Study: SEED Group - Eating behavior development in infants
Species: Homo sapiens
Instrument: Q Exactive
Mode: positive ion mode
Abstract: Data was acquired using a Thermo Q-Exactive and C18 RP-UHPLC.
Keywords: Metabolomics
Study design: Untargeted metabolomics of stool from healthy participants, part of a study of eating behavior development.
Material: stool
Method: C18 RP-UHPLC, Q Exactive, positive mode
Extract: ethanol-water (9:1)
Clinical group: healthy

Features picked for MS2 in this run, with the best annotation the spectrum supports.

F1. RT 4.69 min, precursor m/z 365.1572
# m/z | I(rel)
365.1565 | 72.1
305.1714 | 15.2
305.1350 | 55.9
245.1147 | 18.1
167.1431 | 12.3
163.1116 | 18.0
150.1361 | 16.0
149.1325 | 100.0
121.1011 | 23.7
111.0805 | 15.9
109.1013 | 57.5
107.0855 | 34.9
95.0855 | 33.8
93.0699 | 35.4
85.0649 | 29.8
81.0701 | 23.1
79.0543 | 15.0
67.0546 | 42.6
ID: C17H26NaO7+; most likely C17H26O7 as [M+Na]+. No structure assigned. (p = 0.95).
Peak assignments: 365.1565 = C17H26NaO7+ precursor; 305.1350 = C15H22NaO5+ (C2H4O2 lost); 245.1147 = C13H18NaO3+; 167.1431 = C11H19O+; 163.1116 = C11H15O+; 149.1325 = C11H17+; 121.1011 = C9H13+; 111.0805 = C7H11O+; 109.1013 = C8H13+; 107.0855 = C8H11+; 95.0855 = C7H11+; 93.0699 = C7H9+; 85.0649 = C5H9O+; 81.0701 = C6H9+; 79.0543 = C6H7+; 67.0546 = C5H7+

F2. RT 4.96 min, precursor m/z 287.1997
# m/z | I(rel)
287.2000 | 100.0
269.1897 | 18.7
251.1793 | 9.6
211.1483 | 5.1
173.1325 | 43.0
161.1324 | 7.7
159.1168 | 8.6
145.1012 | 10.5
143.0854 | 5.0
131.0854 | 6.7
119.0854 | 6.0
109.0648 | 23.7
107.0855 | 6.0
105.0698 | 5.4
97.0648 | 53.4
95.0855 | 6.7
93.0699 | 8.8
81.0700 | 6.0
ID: C19H27O2+; most likely C19H26O2 as [M+H]+. No structure assigned. Class: Steroids and steroid derivatives. (p = 0.94).
Peak assignments: 287.2000 = C19H27O2+ precursor; 269.1897 = C19H25O+ (H2O lost); 251.1793 = C19H23+ (2 H2O lost); 211.1483 = C16H19+ (C3H8O2 lost); 173.1325 = C13H17+; 161.1324 = C12H17+; 159.1168 = C12H15+; 145.1012 = C11H13+; 143.0854 = C11H11+; 131.0854 = C10H11+; 119.0854 = C9H11+; 109.0648 = C7H9O+; 107.0855 = C8H11+; 105.0698 = C8H9+; 97.0648 = C6H9O+; 95.0855 = C7H11+; 93.0699 = C7H9+; 81.0700 = C6H9+
Ranked candidates for C19H26O2 [M+H]+: CC12CCC3C(CCC4=CC(=O)CCC43C)C1=CCC2O, p=0.45; CC1CC2=CC(=O)CCC2C2CCC3(C)C(=O)CCC3C12, p=0.05; CC1CC2C(CCC3(C)C(=O)CCC23)C2CCC(=O)C=C12, p=0.04; something else, p=0.46

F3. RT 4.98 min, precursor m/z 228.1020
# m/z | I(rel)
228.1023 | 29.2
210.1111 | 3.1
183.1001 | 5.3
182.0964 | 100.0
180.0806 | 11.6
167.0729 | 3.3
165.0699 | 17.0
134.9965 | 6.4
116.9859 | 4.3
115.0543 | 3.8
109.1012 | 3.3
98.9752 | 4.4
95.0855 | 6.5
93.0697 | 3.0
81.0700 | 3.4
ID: C14H14NO2+; most likely C14H13NO2 as [M+H]+. No structure assigned. (p = 0.75).
Peak assignments: 228.1023 = C14H14NO2+ precursor; 182.0964 = C13H12N+ (CH2O2 lost); 180.0806 = C13H10N+ (CH4O2 lost); 165.0699 = C13H9+ (CH5NO2 lost)

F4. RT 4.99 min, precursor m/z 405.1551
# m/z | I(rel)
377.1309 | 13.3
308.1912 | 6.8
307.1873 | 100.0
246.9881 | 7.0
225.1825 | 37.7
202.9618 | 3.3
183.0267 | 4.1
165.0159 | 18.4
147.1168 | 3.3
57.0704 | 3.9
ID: C16H30NaO8S+; most likely C16H30O8S as [M+Na]+. No structure assigned. Class: Fatty Acyls. (p = 0.95).
Peak assignments: 307.1873 = C16H28NaO4+ (H2O4S lost); 246.9881 = C6H8NaO7S+; 225.1825 = C12H26NaO2+
Ranked candidates for C16H30O8S [M+Na]+: 4-(2-decoxyethoxy)-4-oxo-3-sulfobutanoic acid, CCCCCCCCCCOCCOC(=O)C(CC(=O)O)S(=O)(=O)O, p=0.24; CCCCCCCCCCOCCOC(=O)CC(C(=O)O)S(=O)(=O)O (in silico), p=0.13; something else, p=0.63

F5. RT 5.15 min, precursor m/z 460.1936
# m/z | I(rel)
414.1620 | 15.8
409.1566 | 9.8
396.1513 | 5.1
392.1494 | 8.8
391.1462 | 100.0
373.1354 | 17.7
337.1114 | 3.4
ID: No annotation.

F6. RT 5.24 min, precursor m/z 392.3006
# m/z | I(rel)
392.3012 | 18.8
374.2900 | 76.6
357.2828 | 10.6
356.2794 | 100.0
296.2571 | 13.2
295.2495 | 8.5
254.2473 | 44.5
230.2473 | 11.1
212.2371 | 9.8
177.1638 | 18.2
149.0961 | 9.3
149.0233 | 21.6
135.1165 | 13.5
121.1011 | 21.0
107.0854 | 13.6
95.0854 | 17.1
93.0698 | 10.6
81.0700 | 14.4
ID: C20H42NO6+; most likely C20H41NO6 as [M+H]+. No structure assigned. (p = 0.85).
Peak assignments: 392.3012 = C20H42NO6+ precursor; 374.2900 = C20H40NO5+ (H2O lost); 356.2794 = C20H38NO4+ (2 H2O lost); 296.2571 = C18H34NO2+ (C2H8O4 lost); 254.2473 = C16H32NO+; 230.2473 = C14H32NO+; 212.2371 = C14H30N+; 177.1638 = C13H21+; 149.0961 = C10H13O+; 135.1165 = C10H15+; 121.1011 = C9H13+; 107.0854 = C8H11+; 95.0854 = C7H11+; 93.0698 = C7H9+; 81.0700 = C6H9+

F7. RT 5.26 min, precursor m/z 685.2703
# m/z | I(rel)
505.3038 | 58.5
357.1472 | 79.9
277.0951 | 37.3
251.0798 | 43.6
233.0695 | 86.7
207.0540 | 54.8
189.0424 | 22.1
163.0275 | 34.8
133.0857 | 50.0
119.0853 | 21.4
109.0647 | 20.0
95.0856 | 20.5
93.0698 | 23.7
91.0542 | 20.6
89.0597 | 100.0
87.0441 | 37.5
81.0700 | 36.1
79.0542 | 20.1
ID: C36H40F3N2O8+ fits the precursor and fragments; [M+H]+ of C36H39F3N2O8. Structure not assigned.
Peak assignments: 505.3038 = C32H39F2N2O+; 277.0951 = C15H12F3N2+; 119.0853 = C9H11+; 109.0647 = C7H9O+; 95.0856 = C7H11+; 93.0698 = C7H9+; 91.0542 = C7H7+; 87.0441 = C4H7O2+; 81.0700 = C6H9+; 79.0542 = C6H7+

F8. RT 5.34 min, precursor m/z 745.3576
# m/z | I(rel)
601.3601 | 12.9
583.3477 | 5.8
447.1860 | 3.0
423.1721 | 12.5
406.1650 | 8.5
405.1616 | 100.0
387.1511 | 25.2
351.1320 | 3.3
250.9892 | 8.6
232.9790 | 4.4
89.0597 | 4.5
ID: Not annotated.

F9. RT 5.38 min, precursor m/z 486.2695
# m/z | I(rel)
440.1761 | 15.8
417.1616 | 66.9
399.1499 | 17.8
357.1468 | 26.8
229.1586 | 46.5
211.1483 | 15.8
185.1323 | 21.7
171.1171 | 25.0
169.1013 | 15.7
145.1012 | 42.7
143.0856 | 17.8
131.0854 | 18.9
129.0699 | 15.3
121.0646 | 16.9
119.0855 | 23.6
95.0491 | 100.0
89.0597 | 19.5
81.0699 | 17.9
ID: C24H40NO9+; most likely C24H36O9 as [M+NH4]+. No structure assigned. (p = 0.99).
Peak assignments: 229.1586 = C16H21O+; 211.1483 = C16H19+; 185.1323 = C14H17+; 171.1171 = C13H15+; 169.1013 = C13H13+; 145.1012 = C11H13+; 143.0856 = C11H11+; 131.0854 = C10H11+; 129.0699 = C10H9+; 121.0646 = C8H9O+; 119.0855 = C9H11+; 95.0491 = C6H7O+; 89.0597 = C4H9O2+; 81.0699 = C6H9+

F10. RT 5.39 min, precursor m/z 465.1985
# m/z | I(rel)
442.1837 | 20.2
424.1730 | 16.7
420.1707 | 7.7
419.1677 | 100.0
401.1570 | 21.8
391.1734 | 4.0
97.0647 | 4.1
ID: Not annotated.

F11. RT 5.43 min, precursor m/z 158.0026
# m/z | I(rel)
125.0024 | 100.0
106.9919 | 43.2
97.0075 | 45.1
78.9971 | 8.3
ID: Unassigned.

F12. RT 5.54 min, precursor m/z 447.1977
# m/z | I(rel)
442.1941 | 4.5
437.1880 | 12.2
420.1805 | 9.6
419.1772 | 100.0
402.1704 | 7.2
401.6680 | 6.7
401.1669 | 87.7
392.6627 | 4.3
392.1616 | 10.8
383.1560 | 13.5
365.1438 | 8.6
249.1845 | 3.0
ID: No annotation.

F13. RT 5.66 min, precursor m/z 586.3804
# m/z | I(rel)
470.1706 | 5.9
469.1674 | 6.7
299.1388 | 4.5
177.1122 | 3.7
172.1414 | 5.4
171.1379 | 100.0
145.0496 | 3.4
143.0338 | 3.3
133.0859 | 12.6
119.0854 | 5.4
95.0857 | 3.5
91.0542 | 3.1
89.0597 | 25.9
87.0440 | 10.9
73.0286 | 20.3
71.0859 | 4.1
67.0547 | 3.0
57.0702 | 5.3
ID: C27H56NO12+; most likely C27H52O12 as [M+NH4]+. No structure assigned. Class: Carboxylic acids and derivatives. (p = 0.97).
Peak assignments: 171.1379 = C10H19O2+; 119.0854 = C9H11+; 89.0597 = C4H9O2+; 87.0440 = C4H7O2+; 73.0286 = C3H5O2+; 71.0859 = C5H11+; 57.0702 = C4H9+
Ranked candidates for C27H52O12 [M+NH4]+: CCCCCCCC(=O)OCCOCCOCCOCCOCCOCCOCCOCCOCCC(=O)O, p=0.48; CCCCC(CC)C(=O)OCCOCCOCCOCCOCCOCCOCCOCCOCCC(=O)O, p=0.18; CCCCCCCC(=O)OCCOCCOCCOCCOCCOCCOCCOCCOCC(=O)OC, p=0.04; something else, p=0.30

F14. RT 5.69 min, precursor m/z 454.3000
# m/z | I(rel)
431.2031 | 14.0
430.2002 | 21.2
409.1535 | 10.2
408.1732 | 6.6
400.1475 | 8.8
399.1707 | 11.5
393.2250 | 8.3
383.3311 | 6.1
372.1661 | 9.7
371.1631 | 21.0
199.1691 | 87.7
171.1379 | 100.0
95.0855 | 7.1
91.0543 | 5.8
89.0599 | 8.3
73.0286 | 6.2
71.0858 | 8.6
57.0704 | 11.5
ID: C21H44NO9+; most likely C21H40O9 as [M+NH4]+. No structure assigned. (p = 0.96).
Peak assignments: 199.1691 = C12H23O2+; 171.1379 = C10H19O2+; 95.0855 = C7H11+; 91.0543 = C7H7+; 89.0599 = C4H9O2+; 73.0286 = C3H5O2+; 71.0858 = C5H11+; 57.0704 = C4H9+
Ranked candidates for C21H40O9 [M+NH4]+: CCCCCCCC(=O)OCCOCCOCCOCCOCCOCCC(=O)O, p=0.13; CCCCC(CC)C(=O)OCCOCCOCCOCCOCCOCCC(=O)O, p=0.06; CCCCCCCC(=O)OCCOCCOCCOCCOCCOCC(=O)OC, p=0.04; something else, p=0.77

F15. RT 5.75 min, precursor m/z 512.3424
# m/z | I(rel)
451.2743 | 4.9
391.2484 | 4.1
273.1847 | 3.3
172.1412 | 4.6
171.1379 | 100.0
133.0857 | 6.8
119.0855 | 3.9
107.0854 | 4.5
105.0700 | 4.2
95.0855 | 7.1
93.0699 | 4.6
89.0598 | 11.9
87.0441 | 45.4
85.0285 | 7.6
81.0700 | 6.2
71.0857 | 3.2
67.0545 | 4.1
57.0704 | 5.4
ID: C24H50NO10+; most likely C24H46O10 as [M+NH4]+. No structure assigned. Class: Fatty Acyls. (p = 0.96).
Peak assignments: 171.1379 = C10H19O2+; 107.0854 = C8H11+; 105.0700 = C8H9+; 95.0855 = C7H11+; 93.0699 = C7H9+; 89.0598 = C4H9O2+; 87.0441 = C4H7O2+; 85.0285 = C4H5O2+; 81.0700 = C6H9+; 67.0545 = C5H7+; 57.0704 = C4H9+
Ranked candidates for C24H46O10 [M+NH4]+: CCCCCCCC(=O)OCCOCCOCCOCCOCCOCCOCCOC(C)=O, p=0.22; CCCCC(CC)C(=O)OCCOCCOCCOCCOCCOCCOCCOC(C)=O, p=0.11; CCCCCCCC(=O)OCCOCCOCCOCCOCCOCCOCCC(=O)OC, p=0.09; something else, p=0.58

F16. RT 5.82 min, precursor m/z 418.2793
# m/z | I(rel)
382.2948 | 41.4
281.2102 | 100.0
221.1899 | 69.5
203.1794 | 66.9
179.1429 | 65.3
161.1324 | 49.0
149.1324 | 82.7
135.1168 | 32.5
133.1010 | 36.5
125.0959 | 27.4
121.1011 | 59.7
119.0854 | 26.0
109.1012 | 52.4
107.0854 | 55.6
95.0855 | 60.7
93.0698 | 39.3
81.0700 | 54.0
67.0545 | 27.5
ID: C21H40NO7+; most likely C21H36O7 as [M+NH4]+. No structure assigned. (p = 0.97).
Peak assignments: 281.2102 = C17H29O3+; 221.1899 = C15H25O+; 203.1794 = C15H23+; 179.1429 = C12H19O+; 161.1324 = C12H17+; 149.1324 = C11H17+; 135.1168 = C10H15+; 125.0959 = C8H13O+; 121.1011 = C9H13+; 119.0854 = C9H11+; 109.1012 = C8H13+; 107.0854 = C8H11+; 95.0855 = C7H11+; 93.0698 = C7H9+; 81.0700 = C6H9+; 67.0545 = C5H7+

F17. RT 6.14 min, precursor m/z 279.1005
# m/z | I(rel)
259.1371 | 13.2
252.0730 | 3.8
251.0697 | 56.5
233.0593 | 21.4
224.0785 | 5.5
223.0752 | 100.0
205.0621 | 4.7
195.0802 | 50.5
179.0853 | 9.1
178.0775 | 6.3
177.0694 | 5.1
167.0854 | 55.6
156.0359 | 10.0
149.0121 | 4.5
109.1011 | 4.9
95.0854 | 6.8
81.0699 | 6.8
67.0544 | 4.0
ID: C18H15O3+; most likely C18H14O3 as [M+H]+. No structure assigned. (p = 0.94).
Peak assignments: 251.0697 = C16H11O3+ (C2H4 lost); 233.0593 = C16H9O2+ (C2H6O lost); 223.0752 = C15H11O2+ (C3H4O lost); 195.0802 = C14H11O+ (C4H4O2 lost); 179.0853 = C14H11+; 177.0694 = C14H9+; 167.0854 = C13H11+; 81.0699 = C6H9+; 67.0544 = C5H7+
Ranked candidates for C18H14O3 [M+H]+: 2-ethoxy-3-phenylnaphthalene-1,4-dione, CCOC1=C(c2ccccc2)C(=O)c2ccccc2C1=O, p=0.34; 2-ethoxy-6-phenylnaphthalene-1,4-dione, CCOC1=CC(=O)c2cc(-c3ccccc3)ccc2C1=O, p=0.12; 2-(4-ethoxyphenyl)naphthalene-1,4-dione, CCOc1ccc(C2=CC(=O)c3ccccc3C2=O)cc1, p=0.05; 2-ethoxy-5-phenylnaphthalene-1,4-dione, CCOC1=CC(=O)c2c(cccc2-c2ccccc2)C1=O, p=0.03; something else, p=0.46

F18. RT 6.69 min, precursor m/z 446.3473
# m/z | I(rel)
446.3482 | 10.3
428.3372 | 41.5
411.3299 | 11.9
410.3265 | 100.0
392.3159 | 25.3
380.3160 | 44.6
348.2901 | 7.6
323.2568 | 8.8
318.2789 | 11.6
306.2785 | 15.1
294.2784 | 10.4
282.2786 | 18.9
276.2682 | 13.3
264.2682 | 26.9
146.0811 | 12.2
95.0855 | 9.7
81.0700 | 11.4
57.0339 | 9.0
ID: C24H48NO6+; most likely C24H47NO6 as [M+H]+. No structure assigned. (p = 0.80).
Peak assignments: 446.3482 = C24H48NO6+ precursor; 428.3372 = C24H46NO5+ (H2O lost); 410.3265 = C24H44NO4+ (2 H2O lost); 392.3159 = C24H42NO3+ (3 H2O lost); 380.3160 = C23H42NO3+ (CH6O3 lost); 348.2901 = C22H38NO2+ (C2H10O4 lost); 318.2789 = C21H36NO+; 294.2784 = C19H36NO+; 282.2786 = C18H36NO+; 264.2682 = C18H34N+; 146.0811 = C6H12NO3+; 95.0855 = C7H11+; 81.0700 = C6H9+; 57.0339 = C3H5O+

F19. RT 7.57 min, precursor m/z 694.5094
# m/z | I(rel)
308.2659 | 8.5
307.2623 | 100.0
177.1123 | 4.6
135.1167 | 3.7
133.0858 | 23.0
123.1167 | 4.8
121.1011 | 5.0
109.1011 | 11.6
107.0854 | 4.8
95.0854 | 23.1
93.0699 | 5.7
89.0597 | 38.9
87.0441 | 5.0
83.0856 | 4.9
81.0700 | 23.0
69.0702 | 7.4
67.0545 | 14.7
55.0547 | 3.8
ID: C36H72NO11+; most likely C36H68O11 as [M+NH4]+. No structure assigned. Class: Fatty Acyls. (p = 0.91).
Peak assignments: 307.2623 = C20H35O2+; 177.1123 = C8H17O4+; 123.1167 = C9H15+; 121.1011 = C9H13+; 109.1011 = C8H13+; 107.0854 = C8H11+; 95.0854 = C7H11+; 93.0699 = C7H9+; 89.0597 = C4H9O2+; 87.0441 = C4H7O2+; 83.0856 = C6H11+; 81.0700 = C6H9+; 69.0702 = C5H9+; 67.0545 = C5H7+
Ranked candidates for C36H68O11 [M+NH4]+: CCCCCC=CCC=CCCCCCCCC(=O)OCCOCCOCCOCCOCCOCCOCCOCCOCCO (in silico), p=0.22; something else, p=0.78

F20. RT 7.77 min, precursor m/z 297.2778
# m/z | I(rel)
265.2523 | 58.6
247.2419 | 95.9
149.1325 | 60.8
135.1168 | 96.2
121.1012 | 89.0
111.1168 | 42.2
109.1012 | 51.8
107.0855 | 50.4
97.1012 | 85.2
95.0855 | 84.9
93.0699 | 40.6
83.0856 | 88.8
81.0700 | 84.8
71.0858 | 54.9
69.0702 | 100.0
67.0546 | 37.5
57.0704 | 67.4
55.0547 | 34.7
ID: The ion is C19H37O2+. Class: Fatty Acyls. (p = 1.00).
Peak assignments: 265.2523 = C18H33O+ (CH4O lost); 247.2419 = C18H31+ (CH6O2 lost); 149.1325 = C11H17+; 135.1168 = C10H15+; 121.1012 = C9H13+; 111.1168 = C8H15+; 109.1012 = C8H13+; 107.0855 = C8H11+; 97.1012 = C7H13+; 95.0855 = C7H11+; 93.0699 = C7H9+; 83.0856 = C6H11+; 81.0700 = C6H9+; 71.0858 = C5H11+; 69.0702 = C5H9+; 67.0546 = C5H7+; 57.0704 = C4H9+; 55.0547 = C4H7+
